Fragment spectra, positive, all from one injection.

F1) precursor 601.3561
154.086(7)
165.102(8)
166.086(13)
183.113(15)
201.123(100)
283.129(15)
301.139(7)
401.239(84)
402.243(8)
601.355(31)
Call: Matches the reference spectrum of deferrioxamine E. Formula C27H48N6O9, ion [M+H]+, structure C1CCNC(=O)CCC(=O)N(O)CCCCCNC(=O)CCC(=O)N(O)CCCCCNC(=O)CCC(=O)N(O)CC1. Compound class: Phenylpropanoids and polyketides > Macrolactams. RT 2.9 min.
Peak assignments: 154.086 C8H12NO2+ | 165.102 C9H13N2O+ | 166.086 C9H12NO2+ | 183.113 C9H15N2O2+ | 283.129 C13H19N2O5+ | 401.239 C18H33N4O6+ | 601.355 C27H49N6O9+ (precursor)

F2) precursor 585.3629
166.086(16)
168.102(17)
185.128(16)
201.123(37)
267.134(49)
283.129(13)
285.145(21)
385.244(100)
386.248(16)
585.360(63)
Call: C27H48N6O8, [M+H]+: dehydroxynocardamine or an isomer (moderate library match). O=C1CCC(=O)NCCCCCN(O)C(=O)CCC(=O)NCCCCCN(O)C(=O)CCC(=O)NCCCCCN1. (Macrolactams). RT 3.0 min.
Peak assignments: 166.086 C9H12NO2+ | 168.102 C9H14NO2+ | 185.128 C9H17N2O2+ | 267.134 C13H19N2O4+ | 283.129 C13H19N2O5+ | 385.244 C18H33N4O5+ | 585.360 C27H49N6O8+ (precursor)

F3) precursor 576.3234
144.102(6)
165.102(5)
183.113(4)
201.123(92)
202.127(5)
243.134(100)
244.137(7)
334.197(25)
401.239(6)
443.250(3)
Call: Level 2: MFO-1 | C25H45N5O10 | [M+H]+ | CC(=O)N(O)CCCCCNC(=O)CCC(=O)N(O)CCCCCNC(=O)CCC(=O)N(O)CCCCC(=O)O Isomers are not excluded. Compound class: Lipids and lipid-like molecules / Fatty Acyls. RT 3.0 min.
Peak assignments: 144.102 C7H14NO2+ from *CCCCCN(O)C(C)=O | 165.102 C9H13N2O+ | 183.113 C9H15N2O2+ | 243.134 C11H19N2O4+ from *C(=O)CCC(=O)NCCCCCN(O)C(C)=O | 334.197 C14H28N3O6+ from *N(O)CCCCCNC(=O)CCC(=O)N(O)CCCCC(=O)O | 443.250 C20H35N4O7+

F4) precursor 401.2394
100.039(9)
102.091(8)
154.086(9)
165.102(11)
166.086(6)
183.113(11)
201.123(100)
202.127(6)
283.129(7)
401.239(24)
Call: Level 3: C18H32N4O6 | [M+H]+ | Bisucaberin or isomer | O=C1CCC(=O)N(O)CCCCCNC(=O)CCC(=O)N(O)CCCCCN1. Class: Phenylpropanoids and polyketides > Macrolactams. RT 3.0 min.
Peak assignments: 100.039 C4H6NO2+ | 154.086 C8H12NO2+ | 165.102 C9H13N2O+ | 166.086 C9H12NO2+ | 183.113 C9H15N2O2+ | 283.129 C13H19N2O5+ | 401.239 C18H33N4O6+ (precursor)

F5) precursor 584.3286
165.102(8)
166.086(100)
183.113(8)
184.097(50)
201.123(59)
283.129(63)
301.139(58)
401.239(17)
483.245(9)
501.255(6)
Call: Composition C27H46N5O9+; not identified further. RT 3.1 min.
Peak assignments: 165.102 C9H13N2O+ | 166.086 C9H12NO2+ | 183.113 C9H15N2O2+ | 184.097 C9H14NO3+ | 283.129 C13H19N2O5+ | 301.139 C13H21N2O6+ | 401.239 C18H33N4O6+ | 483.245 C22H35N4O8+ | 501.255 C22H37N4O9+ (loss of C5H9N)

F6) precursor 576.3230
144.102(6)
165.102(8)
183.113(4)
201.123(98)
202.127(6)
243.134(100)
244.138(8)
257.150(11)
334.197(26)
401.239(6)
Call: Level 2: MFO-1 | C25H45N5O10 | [M+H]+ | CC(=O)N(O)CCCCCNC(=O)CCC(=O)N(O)CCCCCNC(=O)CCC(=O)N(O)CCCCC(=O)O. Class: Lipids and lipid-like molecules / Fatty Acyls. RT 3.1 min.
Peak assignments: 144.102 C7H14NO2+ from *CCCCCN(O)C(C)=O | 165.102 C9H13N2O+ | 183.113 C9H15N2O2+ | 243.134 C11H19N2O4+ from *C(=O)CCC(=O)NCCCCCN(O)C(C)=O | 334.197 C14H28N3O6+ from *N(O)CCCCCNC(=O)CCC(=O)N(O)CCCCC(=O)O

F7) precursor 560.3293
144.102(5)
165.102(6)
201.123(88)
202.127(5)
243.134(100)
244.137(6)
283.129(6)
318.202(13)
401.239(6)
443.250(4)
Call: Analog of MFO-1 (CC(=O)N(O)CCCCCNC(=O)CCC(=O)N(O)CCCCCNC(=O)CCC(=O)N(O)CCCCC(=O)O); mass difference -15.9949, -O. Ion C25H46N5O9+, neutral C25H45N5O9. Treat the relationship as a lead only. RT 3.1 min.
Peak assignments: 144.102 C7H14NO2+ | 165.102 C9H13N2O+ | 243.134 C11H19N2O4+ | 283.129 C13H19N2O5+ | 318.202 C14H28N3O5+ | 401.239 C18H33N4O6+ | 443.250 C20H35N4O7+

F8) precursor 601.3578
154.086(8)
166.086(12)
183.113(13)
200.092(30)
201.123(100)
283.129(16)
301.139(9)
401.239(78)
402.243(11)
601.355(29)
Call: [M+H]+, C27H48N6O9, O=C1CCC(=O)N(O)CCCCCNC(=O)CCC(=O)N(O)CCCCCNC(=O)CCC(=O)N(O)CCCCCN1, deferrioxamine E [level 2]. Class: Macrolactams. RT 3.1 min.
Peak assignments: 154.086 C8H12NO2+ | 166.086 C9H12NO2+ | 183.113 C9H15N2O2+ | 401.239 C18H33N4O6+ | 601.355 C27H49N6O9+ (precursor)

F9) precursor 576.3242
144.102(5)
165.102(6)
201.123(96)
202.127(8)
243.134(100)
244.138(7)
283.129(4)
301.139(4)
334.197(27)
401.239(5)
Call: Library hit: MFO-1; C25H45N5O10; [M+H]+; CC(=O)N(O)CCCCCNC(=O)CCC(=O)N(O)CCCCCNC(=O)CCC(=O)N(O)CCCCC(=O)O. Compound class: Lipids and lipid-like molecules / Fatty Acyls. RT 3.2 min.
Peak assignments: 144.102 C7H14NO2+ from *CCCCCN(O)C(C)=O | 165.102 C9H13N2O+ | 243.134 C11H19N2O4+ from *C(=O)CCC(=O)NCCCCCN(O)C(C)=O | 283.129 C13H19N2O5+ | 301.139 C13H21N2O6+ | 334.197 C14H28N3O6+ from *N(O)CCCCCNC(=O)CCC(=O)N(O)CCCCC(=O)O

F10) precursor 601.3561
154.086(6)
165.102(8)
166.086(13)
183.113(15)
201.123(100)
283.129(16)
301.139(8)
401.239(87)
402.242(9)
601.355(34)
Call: Neutral formula C27H48N6O9 ([M+H]+); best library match deferrioxamine E, SMILES C1(=O)CCC(=O)N(O)CCCCCNC(=O)CCC(=O)N(O)CCCCCNC(=O)CCC(=O)N(O)CCCCCN1. A positional isomer or stereoisomer could give the same spectrum. Compound class: Phenylpropanoids and polyketides / Macrolactams. RT 3.2 min.
Peak assignments: 154.086 C8H12NO2+ | 165.102 C9H13N2O+ | 166.086 C9H12NO2+ | 183.113 C9H15N2O2+ | 283.129 C13H19N2O5+ | 401.239 C18H33N4O6+ | 601.355 C27H49N6O9+ (precursor)

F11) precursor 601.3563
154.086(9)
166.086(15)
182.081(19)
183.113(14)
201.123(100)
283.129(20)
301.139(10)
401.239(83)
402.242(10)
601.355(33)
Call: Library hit: deferrioxamine E; C27H48N6O9; [M+H]+; O=C1CCC(=O)N(O)CCCCCNC(=O)CCC(=O)N(O)CCCCCNC(=O)CCC(=O)N(O)CCCCCN1. No standard was run, so an isomer is possible. Belongs to Phenylpropanoids and polyketides > Macrolactams. RT 3.3 min.
Peak assignments: 154.086 C8H12NO2+ | 166.086 C9H12NO2+ | 183.113 C9H15N2O2+ | 283.129 C13H19N2O5+ | 401.239 C18H33N4O6+ | 601.355 C27H49N6O9+ (precursor)

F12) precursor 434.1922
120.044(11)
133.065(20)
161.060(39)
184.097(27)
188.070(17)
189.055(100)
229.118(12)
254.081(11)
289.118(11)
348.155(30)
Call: Composition C21H28N3O7+; not identified further. RT 3.3 min.
Peak assignments: 120.044 C7H6NO+ | 133.065 C9H9O+ | 161.060 C10H9O2+ | 184.097 C9H14NO3+ | 188.070 C11H10NO2+ | 189.055 C11H9O3+ | 229.118 C10H17N2O4+ | 254.081 C15H12NO3+ | 289.118 C15H17N2O4+ | 348.155 C17H22N3O5+ (loss of C4H6O2)

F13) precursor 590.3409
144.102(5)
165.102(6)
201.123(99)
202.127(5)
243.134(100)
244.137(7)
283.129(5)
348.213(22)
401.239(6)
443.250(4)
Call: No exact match. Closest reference: MFO-1, CC(=O)N(O)CCCCCNC(=O)CCC(=O)N(O)CCCCCNC(=O)CCC(=O)N(O)CCCCC(=O)O ([M+H]+ 576.3239), shifted by +14.0157 (+CH2). Ion C26H48N5O10+, neutral C26H47N5O10. The link is tentative. RT 3.3 min.
Peak assignments: 144.102 C7H14NO2+ | 165.102 C9H13N2O+ | 243.134 C11H19N2O4+ | 283.129 C13H19N2O5+ | 348.213 C15H30N3O6+ | 443.250 C20H35N4O7+

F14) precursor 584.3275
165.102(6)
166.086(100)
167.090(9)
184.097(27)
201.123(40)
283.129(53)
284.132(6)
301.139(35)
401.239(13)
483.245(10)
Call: Composition C27H46N5O9+; not identified further. RT 3.4 min.
Peak assignments: 165.102 C9H13N2O+ | 166.086 C9H12NO2+ | 184.097 C9H14NO3+ | 283.129 C13H19N2O5+ | 301.139 C13H21N2O6+ | 401.239 C18H33N4O6+ | 483.245 C22H35N4O8+

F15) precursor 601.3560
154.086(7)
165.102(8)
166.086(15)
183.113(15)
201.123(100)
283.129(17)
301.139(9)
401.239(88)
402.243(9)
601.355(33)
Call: Level 2: deferrioxamine E | C27H48N6O9 | [M+H]+ | C1CCNC(=O)CCC(=O)N(O)CCCCCNC(=O)CCC(=O)N(O)CCCCCNC(=O)CCC(=O)N(O)CC1 Isomers are not excluded. Compound class: Macrolactams. RT 3.4 min.
Peak assignments: 154.086 C8H12NO2+ | 165.102 C9H13N2O+ | 166.086 C9H12NO2+ | 183.113 C9H15N2O2+ | 283.129 C13H19N2O5+ | 401.239 C18H33N4O6+ | 601.355 C27H49N6O9+ (precursor)

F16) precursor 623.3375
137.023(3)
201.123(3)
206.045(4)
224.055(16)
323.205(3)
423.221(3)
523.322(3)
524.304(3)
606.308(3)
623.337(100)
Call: Likely formula C27H48N6O9 ([M+Na]+, ion C27H48N6NaO9+). Class: Macrolactams. RT 3.4 min.
Peak assignments: 137.023 C7H5O3+ | 524.304 C23H43N5NaO7+ (loss of C4H5NO2) | 606.308 C27H45N5NaO9+ (loss of NH3) | 623.337 C27H48N6NaO9+ (precursor)

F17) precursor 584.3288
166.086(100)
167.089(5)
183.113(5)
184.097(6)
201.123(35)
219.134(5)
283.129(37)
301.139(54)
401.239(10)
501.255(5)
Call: Composition C27H46N5O9+; not identified further. RT 3.5 min.
Peak assignments: 166.086 C9H12NO2+ | 183.113 C9H15N2O2+ | 184.097 C9H14NO3+ | 219.134 C9H19N2O4+ | 283.129 C13H19N2O5+ | 301.139 C13H21N2O6+ | 401.239 C18H33N4O6+ | 501.255 C22H37N4O9+ (loss of C5H9N)

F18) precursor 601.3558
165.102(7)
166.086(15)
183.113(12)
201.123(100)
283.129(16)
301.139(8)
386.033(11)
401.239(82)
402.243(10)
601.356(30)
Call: [M+H]+ of deferrioxamine E (C27H48N6O9); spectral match. O=C1CCC(=O)N(O)CCCCCNC(=O)CCC(=O)N(O)CCCCCNC(=O)CCC(=O)N(O)CCCCCN1. Belongs to Phenylpropanoids and polyketides / Macrolactams. RT 3.5 min.
Peak assignments: 165.102 C9H13N2O+ | 166.086 C9H12NO2+ | 183.113 C9H15N2O2+ | 401.239 C18H33N4O6+ | 601.356 C27H49N6O9+ (precursor)

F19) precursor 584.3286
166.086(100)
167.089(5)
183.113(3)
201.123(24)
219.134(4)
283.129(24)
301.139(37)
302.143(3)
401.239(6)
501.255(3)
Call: Composition C27H46N5O9+; not identified further. RT 3.6 min.
Peak assignments: 166.086 C9H12NO2+ | 283.129 C13H19N2O5+ | 301.139 C13H21N2O6+ | 401.239 C18H33N4O6+

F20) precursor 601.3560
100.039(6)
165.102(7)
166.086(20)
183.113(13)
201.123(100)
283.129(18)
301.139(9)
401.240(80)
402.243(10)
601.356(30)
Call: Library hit: deferrioxamine E; C27H48N6O9; [M+H]+; O=C1CCC(=O)N(O)CCCCCNC(=O)CCC(=O)N(O)CCCCCNC(=O)CCC(=O)N(O)CCCCCN1. Regioisomers cannot be ruled out by MS2. (Phenylpropanoids and polyketides > Macrolactams). RT 3.6 min.
Peak assignments: 100.039 C4H6NO2+ | 165.102 C9H13N2O+ | 166.086 C9H12NO2+ | 183.113 C9H15N2O2+ | 401.240 C18H33N4O6+ | 601.356 C27H49N6O9+ (precursor)

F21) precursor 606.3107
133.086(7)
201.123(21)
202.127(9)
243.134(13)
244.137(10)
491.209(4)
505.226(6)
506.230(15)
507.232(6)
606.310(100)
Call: Composition C27H45N5NaO9+; not identified further. Another ion of the same compound would help confirm this. RT 3.7 min.
Peak assignments: 133.086 C6H13O3+ | 243.134 C11H19N2O4+ | 244.137 C7H19N5NaO3+ | 491.209 C21H32N4NaO8+ | 505.226 C22H34N4NaO8+ | 606.310 C27H45N5NaO9+ (precursor)

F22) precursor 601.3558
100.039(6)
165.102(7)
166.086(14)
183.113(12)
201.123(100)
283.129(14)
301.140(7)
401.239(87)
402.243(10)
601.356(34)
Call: C27H48N6O9, seen as [M+H]+. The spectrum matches deferrioxamine E, O=C1CCC(=O)N(O)CCCCCNC(=O)CCC(=O)N(O)CCCCCNC(=O)CCC(=O)N(O)CCCCCN1 (MSI level 2). Class: Phenylpropanoids and polyketides > Macrolactams. RT 3.7 min.
Peak assignments: 100.039 C4H6NO2+ | 165.102 C9H13N2O+ | 166.086 C9H12NO2+ | 183.113 C9H15N2O2+ | 401.239 C18H33N4O6+ | 601.356 C27H49N6O9+ (precursor)

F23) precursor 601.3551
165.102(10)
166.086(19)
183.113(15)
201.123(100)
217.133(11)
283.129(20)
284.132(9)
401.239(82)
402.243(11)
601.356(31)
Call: [M+H]+ of deferrioxamine E (C27H48N6O9); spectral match. O=C1CCC(=O)N(O)CCCCCNC(=O)CCC(=O)N(O)CCCCCNC(=O)CCC(=O)N(O)CCCCCN1. Compound class: Phenylpropanoids and polyketides / Macrolactams. RT 3.8 min.
Peak assignments: 165.102 C9H13N2O+ | 166.086 C9H12NO2+ | 183.113 C9H15N2O2+ | 401.239 C18H33N4O6+ | 601.356 C27H49N6O9+ (precursor)

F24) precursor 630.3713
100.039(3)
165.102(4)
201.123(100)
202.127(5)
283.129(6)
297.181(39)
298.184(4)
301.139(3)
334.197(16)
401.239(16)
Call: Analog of MFO-1 (CC(=O)N(O)CCCCCNC(=O)CCC(=O)N(O)CCCCCNC(=O)CCC(=O)N(O)CCCCC(=O)O); mass difference +54.0470, +C4H6. So [M+H]+ of C29H51N5O10. The formula is firmer than the structure. RT 3.9 min.
Peak assignments: 100.039 C4H6NO2+ | 165.102 C9H13N2O+ | 283.129 C13H19N2O5+ | 297.181 C15H25N2O4+ | 301.139 C13H21N2O6+ | 334.197 C14H28N3O6+

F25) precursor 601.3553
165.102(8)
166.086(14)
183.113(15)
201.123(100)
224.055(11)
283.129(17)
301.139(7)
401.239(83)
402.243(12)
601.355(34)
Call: deferrioxamine E, C27H48N6O9, [M+H]+, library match (level 2). SMILES O=C1CCC(=O)N(O)CCCCCNC(=O)CCC(=O)N(O)CCCCCNC(=O)CCC(=O)N(O)CCCCCN1. Class: Phenylpropanoids and polyketides / Macrolactams. RT 3.9 min.
Peak assignments: 165.102 C9H13N2O+ | 166.086 C9H12NO2+ | 183.113 C9H15N2O2+ | 401.239 C18H33N4O6+ | 601.355 C27H49N6O9+ (precursor)

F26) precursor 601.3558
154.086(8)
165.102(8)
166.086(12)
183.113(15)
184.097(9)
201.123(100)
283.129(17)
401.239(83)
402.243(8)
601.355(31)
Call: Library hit: deferrioxamine E; C27H48N6O9; [M+H]+; O=C1CCC(=O)N(O)CCCCCNC(=O)CCC(=O)N(O)CCCCCNC(=O)CCC(=O)N(O)CCCCCN1. Regioisomers cannot be ruled out by MS2. Compound class: Phenylpropanoids and polyketides > Macrolactams. RT 4.0 min.
Peak assignments: 154.086 C8H12NO2+ | 165.102 C9H13N2O+ | 166.086 C9H12NO2+ | 183.113 C9H15N2O2+ | 401.239 C18H33N4O6+ | 601.355 C27H49N6O9+ (precursor)

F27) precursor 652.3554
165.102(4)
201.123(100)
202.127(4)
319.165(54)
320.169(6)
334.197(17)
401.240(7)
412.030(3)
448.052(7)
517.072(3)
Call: Formula C31H49N5O10 ([M+H]+), rings plus double bonds: 10. No structure assigned. RT 4.1 min.
Peak assignments: 319.165 C17H23N2O4+ | 334.197 C14H28N3O6+

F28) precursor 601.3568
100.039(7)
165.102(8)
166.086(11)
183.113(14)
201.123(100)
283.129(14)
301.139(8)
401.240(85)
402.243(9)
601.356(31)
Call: [M+H]+ of deferrioxamine E (C27H48N6O9); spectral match. O=C1CCC(=O)N(O)CCCCCNC(=O)CCC(=O)N(O)CCCCCNC(=O)CCC(=O)N(O)CCCCCN1. (Macrolactams). RT 4.1 min.
Peak assignments: 100.039 C4H6NO2+ | 165.102 C9H13N2O+ | 166.086 C9H12NO2+ | 183.113 C9H15N2O2+ | 401.240 C18H33N4O6+ | 601.356 C27H49N6O9+ (precursor)

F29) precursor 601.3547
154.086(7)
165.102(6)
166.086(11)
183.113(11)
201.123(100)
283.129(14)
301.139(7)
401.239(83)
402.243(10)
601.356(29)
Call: [M+H]+ of deferrioxamine E (C27H48N6O9); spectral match. O=C1CCC(=O)N(O)CCCCCNC(=O)CCC(=O)N(O)CCCCCNC(=O)CCC(=O)N(O)CCCCCN1 No standard was run, so an isomer is possible. (Phenylpropanoids and polyketides / Macrolactams). RT 4.1 min.
Peak assignments: 154.086 C8H12NO2+ | 165.102 C9H13N2O+ | 166.086 C9H12NO2+ | 183.113 C9H15N2O2+ | 401.239 C18H33N4O6+ | 601.356 C27H49N6O9+ (precursor)

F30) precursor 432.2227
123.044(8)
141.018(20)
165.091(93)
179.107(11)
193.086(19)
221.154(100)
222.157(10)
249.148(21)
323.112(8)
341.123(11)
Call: Likely formula C20H30O9 ([M+NH4]+, ion C20H34NO9+). Class: Organooxygen compounds. RT 4.2 min.
Peak assignments: 123.044 C7H7O2+ | 141.018 C6H5O4+ | 165.091 C10H13O2+ | 179.107 C11H15O2+ | 193.086 C11H13O3+ | 221.154 C14H21O2+ | 249.148 C15H21O3+

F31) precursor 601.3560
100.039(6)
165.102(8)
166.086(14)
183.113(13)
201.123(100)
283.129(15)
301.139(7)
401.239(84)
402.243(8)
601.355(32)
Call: Level 2: deferrioxamine E | C27H48N6O9 | [M+H]+ | C1(=O)CCC(=O)N(O)CCCCCNC(=O)CCC(=O)N(O)CCCCCNC(=O)CCC(=O)N(O)CCCCCN1 A positional isomer or stereoisomer could give the same spectrum. Class: Phenylpropanoids and polyketides > Macrolactams. RT 4.2 min.
Peak assignments: 100.039 C4H6NO2+ | 165.102 C9H13N2O+ | 166.086 C9H12NO2+ | 183.113 C9H15N2O2+ | 401.239 C18H33N4O6+ | 601.355 C27H49N6O9+ (precursor)

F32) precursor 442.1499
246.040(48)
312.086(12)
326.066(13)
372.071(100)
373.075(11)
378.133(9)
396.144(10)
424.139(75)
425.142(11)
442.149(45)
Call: Likely formula C23H23NO8 ([M+H]+, ion C23H24NO8+). RT 4.3 min.
Peak assignments: 246.040 C12H8NO5+ | 312.086 C17H14NO5+ | 326.066 C17H12NO6+ | 372.071 C18H14NO8+ (loss of C5H10) | 378.133 C22H20NO5+ (loss of CH2O2 + H2O) | 396.144 C22H22NO6+ (loss of CH2O2) | 424.139 C23H22NO7+ (loss of H2O) | 442.149 C23H24NO8+ (precursor)
Ranked candidates for C23H23NO8 [M+H]+: CC1=CC(C)C(O)C(O)C(=O)C2(C)CNC3=C(O2)C(=O)c2c(cc(C)c(O)c2C1=O)C3=O 0.44 | something else 0.56

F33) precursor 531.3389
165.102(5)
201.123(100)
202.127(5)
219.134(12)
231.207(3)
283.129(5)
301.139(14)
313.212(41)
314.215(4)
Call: Likely formula C25H46N4O8 ([M+H]+, ion C25H47N4O8+). Class: Fatty Acyls. RT 4.3 min.
Peak assignments: 165.102 C9H13N2O+ | 219.134 C9H19N2O4+ | 283.129 C13H19N2O5+ | 301.139 C13H21N2O6+ | 313.212 C16H29N2O4+

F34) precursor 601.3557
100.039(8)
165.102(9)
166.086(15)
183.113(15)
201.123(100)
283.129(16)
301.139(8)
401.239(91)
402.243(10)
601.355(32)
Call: Putatively deferrioxamine E (C27H48N6O9, [M+H]+): O=C1CCC(=O)N(O)CCCCCNC(=O)CCC(=O)N(O)CCCCCNC(=O)CCC(=O)N(O)CCCCCN1 Isomers are not excluded. (Phenylpropanoids and polyketides / Macrolactams). RT 4.3 min.
Peak assignments: 100.039 C4H6NO2+ | 165.102 C9H13N2O+ | 166.086 C9H12NO2+ | 183.113 C9H15N2O2+ | 401.239 C18H33N4O6+ | 601.355 C27H49N6O9+ (precursor)

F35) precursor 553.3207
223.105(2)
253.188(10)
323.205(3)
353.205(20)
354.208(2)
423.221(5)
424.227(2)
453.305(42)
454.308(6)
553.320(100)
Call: Likely formula C25H46N4O8 ([M+Na]+, ion C25H46N4NaO8+). Class: Fatty Acyls. Another ion of the same compound would help confirm this. RT 4.3 min.
Peak assignments: 223.105 C9H16N2NaO3+ | 423.221 C18H32N4NaO6+ | 453.305 C21H42N4NaO5+ | 553.320 C25H46N4NaO8+ (precursor)

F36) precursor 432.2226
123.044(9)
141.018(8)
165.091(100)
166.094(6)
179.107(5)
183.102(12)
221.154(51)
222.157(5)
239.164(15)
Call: Likely formula C20H30O9 ([M+NH4]+, ion C20H34NO9+). Class: Organooxygen compounds. RT 4.4 min.
Peak assignments: 123.044 C7H7O2+ | 141.018 C6H5O4+ | 165.091 C10H13O2+ | 179.107 C11H15O2+ | 183.102 C10H15O3+ | 221.154 C14H21O2+ | 239.164 C14H23O3+

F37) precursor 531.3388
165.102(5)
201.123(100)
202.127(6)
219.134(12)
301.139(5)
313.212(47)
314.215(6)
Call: Likely formula C25H46N4O8 ([M+H]+, ion C25H47N4O8+). Class: Fatty Acyls. RT 4.4 min.
Peak assignments: 165.102 C9H13N2O+ | 219.134 C9H19N2O4+ | 301.139 C13H21N2O6+ | 313.212 C16H29N2O4+

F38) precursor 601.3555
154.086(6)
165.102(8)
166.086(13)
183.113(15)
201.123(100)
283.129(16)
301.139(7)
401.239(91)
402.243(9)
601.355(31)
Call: [M+H]+ of deferrioxamine E (C27H48N6O9); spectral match. O=C1CCC(=O)N(O)CCCCCNC(=O)CCC(=O)N(O)CCCCCNC(=O)CCC(=O)N(O)CCCCCN1 Stereochemistry is not determined. Class: Phenylpropanoids and polyketides > Macrolactams. RT 4.4 min.
Peak assignments: 154.086 C8H12NO2+ | 165.102 C9H13N2O+ | 166.086 C9H12NO2+ | 183.113 C9H15N2O2+ | 401.239 C18H33N4O6+ | 601.355 C27H49N6O9+ (precursor)

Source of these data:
Species: Streptomyces sp.
Acquired on: Q Exactive
Sample: material: culture extract; method: C18 reversed phase, positive mode DDA, Q Exactive; medium: ISP-2 agar; extract: methanol; time: 14 days
Study: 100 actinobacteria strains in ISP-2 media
